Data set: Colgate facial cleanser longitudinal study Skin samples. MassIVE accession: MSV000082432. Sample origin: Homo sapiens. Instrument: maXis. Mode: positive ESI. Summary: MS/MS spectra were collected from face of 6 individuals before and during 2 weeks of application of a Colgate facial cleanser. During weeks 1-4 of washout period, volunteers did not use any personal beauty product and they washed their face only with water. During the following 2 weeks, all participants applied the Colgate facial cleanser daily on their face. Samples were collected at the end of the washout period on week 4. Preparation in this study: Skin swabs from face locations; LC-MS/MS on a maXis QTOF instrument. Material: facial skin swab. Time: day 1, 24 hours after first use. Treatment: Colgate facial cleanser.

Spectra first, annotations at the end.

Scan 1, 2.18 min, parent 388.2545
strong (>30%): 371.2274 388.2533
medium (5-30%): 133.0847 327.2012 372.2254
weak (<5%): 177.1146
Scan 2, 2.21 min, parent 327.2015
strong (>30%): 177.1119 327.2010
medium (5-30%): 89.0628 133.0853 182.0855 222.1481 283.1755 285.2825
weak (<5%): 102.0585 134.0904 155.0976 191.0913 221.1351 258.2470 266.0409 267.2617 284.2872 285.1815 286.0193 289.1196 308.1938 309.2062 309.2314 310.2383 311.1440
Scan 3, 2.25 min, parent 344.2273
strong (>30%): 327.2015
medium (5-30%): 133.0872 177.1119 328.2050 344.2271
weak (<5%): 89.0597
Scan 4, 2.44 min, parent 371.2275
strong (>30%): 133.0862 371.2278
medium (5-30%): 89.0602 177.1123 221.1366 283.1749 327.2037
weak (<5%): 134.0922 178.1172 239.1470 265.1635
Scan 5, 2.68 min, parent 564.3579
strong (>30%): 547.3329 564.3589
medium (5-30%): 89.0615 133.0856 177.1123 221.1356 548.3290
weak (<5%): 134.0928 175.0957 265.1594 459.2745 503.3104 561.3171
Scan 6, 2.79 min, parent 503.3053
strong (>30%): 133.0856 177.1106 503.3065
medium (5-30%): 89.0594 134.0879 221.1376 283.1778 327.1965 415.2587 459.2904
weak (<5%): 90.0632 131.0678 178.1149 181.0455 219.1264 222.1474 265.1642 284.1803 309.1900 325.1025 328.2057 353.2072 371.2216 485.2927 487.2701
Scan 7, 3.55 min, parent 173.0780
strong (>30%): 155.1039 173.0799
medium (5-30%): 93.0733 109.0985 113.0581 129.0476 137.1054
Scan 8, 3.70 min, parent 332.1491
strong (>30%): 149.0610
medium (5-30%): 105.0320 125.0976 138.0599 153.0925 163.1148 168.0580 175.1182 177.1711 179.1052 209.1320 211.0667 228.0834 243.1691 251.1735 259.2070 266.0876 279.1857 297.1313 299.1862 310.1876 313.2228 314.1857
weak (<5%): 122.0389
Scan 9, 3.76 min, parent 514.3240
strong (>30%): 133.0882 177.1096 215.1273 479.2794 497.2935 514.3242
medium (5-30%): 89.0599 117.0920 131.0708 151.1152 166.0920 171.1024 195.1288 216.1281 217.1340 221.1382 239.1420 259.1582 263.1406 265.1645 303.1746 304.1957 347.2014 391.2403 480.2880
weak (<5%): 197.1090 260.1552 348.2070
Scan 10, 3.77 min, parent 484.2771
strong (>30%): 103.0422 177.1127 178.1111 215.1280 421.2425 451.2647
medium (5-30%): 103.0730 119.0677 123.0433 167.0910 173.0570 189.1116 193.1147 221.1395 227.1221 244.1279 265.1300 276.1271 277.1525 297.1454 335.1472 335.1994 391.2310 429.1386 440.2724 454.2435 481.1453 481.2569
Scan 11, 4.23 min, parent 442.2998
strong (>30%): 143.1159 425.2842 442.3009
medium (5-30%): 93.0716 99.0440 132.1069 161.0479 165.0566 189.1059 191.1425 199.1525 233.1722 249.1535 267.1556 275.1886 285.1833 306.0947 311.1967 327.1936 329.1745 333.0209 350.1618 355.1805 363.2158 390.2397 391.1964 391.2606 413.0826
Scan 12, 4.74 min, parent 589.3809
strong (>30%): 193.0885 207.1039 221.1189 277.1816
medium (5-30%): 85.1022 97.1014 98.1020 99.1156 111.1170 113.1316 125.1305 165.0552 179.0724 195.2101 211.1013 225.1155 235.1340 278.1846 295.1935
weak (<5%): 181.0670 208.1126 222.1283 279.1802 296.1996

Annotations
1 (388.2545): Composition C16H38NO9+; not identified further.
Peaks:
  327.2012 C14H31O8+
  371.2274 C16H35O9+
  372.2254 C15H34NO9+
  388.2533 C16H38NO9+ (precursor)
2 (327.2015): Composition C14H31O8+; not identified further. Class: Organooxygen compounds. Possibly formed in the source.
Peaks:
  133.0853 C6H13O3+
  177.1119 C8H17O4+
  283.1755 C12H27O7+
  327.2010 C14H31O8+ (precursor)
3 (344.2273): heptaethylene glycol, OCCOCCOCCOCCOCCOCCOCCO; C14H30O8, [M+NH4]+. No standard was run.
Possible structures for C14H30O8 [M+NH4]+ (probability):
  97% heptaethylene glycol, OCCOCCOCCOCCOCCOCCOCCO
  3% something else
Peaks:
  89.0597 C4H9O2+ (*CCOCCO)
  133.0872 C6H13O3+ (*CCOCCOCCO)
  177.1119 C8H17O4+ (*CCOCCOCCOCCO)
  327.2015 C14H31O8+
  344.2271 C14H34NO8+ (precursor)
4 (371.2275): Composition C16H35O9+; not identified further. Class: Organooxygen compounds. Possibly formed in the source.
Peaks:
  89.0602 C4H9O2+
  133.0862 C6H13O3+
  177.1123 C8H17O4+
  265.1635 C12H25O6+
  283.1749 C12H27O7+
  327.2037 C14H31O8+
  371.2278 C16H35O9+ (precursor)
5 (564.3579): dodecaethylene glycol, OCCOCCOCCOCCOCCOCCOCCOCCOCCOCCOCCOCCO; C24H50O13, [M+NH4]+. No standard was run. Class: Organooxygen compounds.
Possible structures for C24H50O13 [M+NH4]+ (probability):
  93% dodecaethylene glycol, OCCOCCOCCOCCOCCOCCOCCOCCOCCOCCOCCOCCO
  7% something else
Peaks:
  133.0856 C6H13O3+ (*CCOCCOCCO)
  175.0957 C8H15O4+
  177.1123 C8H17O4+ (*CCOCCOCCOCCO)
  265.1594 C19H21O+
  503.3104 C22H47O12+ (*OCCOCCOCCOCCOCCOCCOCCOCCOCCOCCOCCO)
  547.3329 C24H51O13+
  548.3290 C23H50NO13+
  564.3589 C24H54NO13+ (precursor)
6 (503.3053): Composition C22H47O12+; not identified further. Possibly formed in the source.
Peaks:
  89.0594 C4H9O2+
  133.0856 C6H13O3+
  221.1376 C10H21O5+
  265.1642 C12H25O6+
  283.1778 C12H27O7+
  309.1900 C14H29O7+
  415.2587 C18H39O10+
  503.3065 C22H47O12+ (precursor)
7 (173.0780): No annotation.
8 (332.1491): Composition C18H22NO5+; not identified further.
Peaks:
  125.0976 C8H13O+
  149.0610 C9H9O2+
  153.0925 C9H13O2+
  209.1320 C16H17+
  228.0834 C17H10N+
9 (514.3240): Composition C23H48NO11+; not identified further.
Peaks:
  89.0599 C4H9O2+
  117.0920 C6H13O2+
  131.0708 C6H11O3+
  171.1024 C9H15O3+
  215.1273 C11H19O4+
  221.1382 C10H21O5+
  239.1420 C17H19O+
  265.1645 C12H25O6+
  497.2935 C23H45O11+
  514.3242 C23H48NO11+ (precursor)
10 (484.2771): Unknown.
11 (442.2998): No annotation.
12 (589.3809): Composition C28H61O8S2+; not identified further.
Peaks:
  85.1022 C6H13+
  97.1014 C7H13+
  111.1170 C8H15+
  113.1316 C8H17+
  165.0552 C9H9O3+
  179.0724 C10H11O3+
  193.0885 C8H17O3S+
  195.2101 C14H27+
  207.1039 C12H15O3+
  211.1013 C8H19O4S+
  221.1189 C13H17O3+
  225.1155 C9H21O4S+
  235.1340 C14H19O3+
  277.1816 C17H25O3+
